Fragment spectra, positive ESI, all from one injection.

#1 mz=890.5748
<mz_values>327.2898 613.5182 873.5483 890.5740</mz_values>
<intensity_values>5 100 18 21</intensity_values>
Ion C46H85NO13P+, likely [M+NH4]+ of C46H81O13P; structure open. Likely class: Glycerophospholipids. Estimated probability 0.99. Elutes at 5.5 min.
Fragment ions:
327.2898 C20H39O3+
613.5182 C40H69O4+
873.5483 C46H82O13P+ loss of NH3
890.5740 C46H85NO13P+ (precursor)

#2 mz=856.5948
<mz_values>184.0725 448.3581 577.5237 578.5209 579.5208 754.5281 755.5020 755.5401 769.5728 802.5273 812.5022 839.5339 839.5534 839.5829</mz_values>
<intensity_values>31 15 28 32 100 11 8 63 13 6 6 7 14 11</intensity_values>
Not annotated. Elutes at 5.6 min.

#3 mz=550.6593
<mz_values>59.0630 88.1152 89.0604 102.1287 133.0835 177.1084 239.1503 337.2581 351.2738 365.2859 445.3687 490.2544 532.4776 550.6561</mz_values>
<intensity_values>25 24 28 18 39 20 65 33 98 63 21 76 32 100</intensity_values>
Unknown. Elutes at 5.4 min.

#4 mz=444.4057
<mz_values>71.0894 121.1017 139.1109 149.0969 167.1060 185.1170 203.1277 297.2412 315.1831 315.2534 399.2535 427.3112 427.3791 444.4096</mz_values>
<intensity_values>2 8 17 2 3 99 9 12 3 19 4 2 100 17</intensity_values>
Ion C26H54NO4+, likely [M+NH4]+ of C26H50O4; structure open. Estimated probability 1.00. Elutes at 5.5 min.
Chance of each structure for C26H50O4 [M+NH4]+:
Dioctyl sebacate, CCCCCCCCOC(=O)CCCCCCCCC(=O)OCCCCCCCC 0.30
bis (2ethylhexyl) sebacate, CCCCC(CC)COC(=O)CCCCCCCCC(=O)OCC(CC)CCCC 0.09
bis(6-methylheptyl) decanedioate, CC(C)CCCCCOC(=O)CCCCCCCCC(=O)OCCCCCC(C)C 0.07
not listed 0.54
Fragment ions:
121.1017 C9H13+
139.1109 C9H15O+
185.1170 C10H17O3+
203.1277 C10H19O4+
315.2534 C18H35O4+
427.3791 C26H51O4+ loss of NH3
444.4096 C26H54NO4+ (precursor)

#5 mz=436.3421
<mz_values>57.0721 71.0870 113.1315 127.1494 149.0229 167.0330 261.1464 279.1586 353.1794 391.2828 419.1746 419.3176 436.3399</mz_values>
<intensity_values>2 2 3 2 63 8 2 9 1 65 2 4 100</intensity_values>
Ion C26H46NO4+, likely [M+NH4]+ of C26H42O4; structure open. Likely class: Benzene and substituted derivatives. Estimated probability 0.94. Elutes at 5.4 min.
Fragment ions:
149.0229 C8H5O3+
167.0330 C8H7O4+
279.1586 C16H23O4+
391.2828 C24H39O4+ loss of C2H7N
419.3176 C26H43O4+ loss of NH3
436.3399 C26H46NO4+ (precursor)

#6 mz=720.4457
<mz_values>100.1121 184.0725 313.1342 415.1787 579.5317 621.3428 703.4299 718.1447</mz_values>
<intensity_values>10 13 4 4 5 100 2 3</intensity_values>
Unassigned. Elutes at 5.4 min.

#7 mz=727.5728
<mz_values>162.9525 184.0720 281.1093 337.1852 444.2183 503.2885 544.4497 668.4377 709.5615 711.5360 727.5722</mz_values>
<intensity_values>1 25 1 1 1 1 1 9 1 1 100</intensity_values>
Fragments are those of a sphingomyelin. Mass fits SM 36:3;O2, C41H79N2O6P, as [M+H]+. Sum composition; the individual chains are not resolved. Elutes at 5.5 min.

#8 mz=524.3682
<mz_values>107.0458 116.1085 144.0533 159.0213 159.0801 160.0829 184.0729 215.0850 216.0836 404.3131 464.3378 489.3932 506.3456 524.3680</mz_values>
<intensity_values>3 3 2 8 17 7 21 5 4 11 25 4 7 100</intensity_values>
Lipid: LPC 18:0 (C26H54NO7P, [M+H]+). Elutes at 5.3 min.
Fragment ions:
159.0213 C6H8O3P+
159.0801 C11H11O+
184.0729 C5H15NO4P+
524.3680 C26H55NO7P+ (precursor)

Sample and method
Source: Rattus norvegicus
Sex: Male
Method: RP LC-QTOF
Strain: high capacity runner (HCR)
Treatment: untrained control
Time: 14 week of age
Material: plasma
Project: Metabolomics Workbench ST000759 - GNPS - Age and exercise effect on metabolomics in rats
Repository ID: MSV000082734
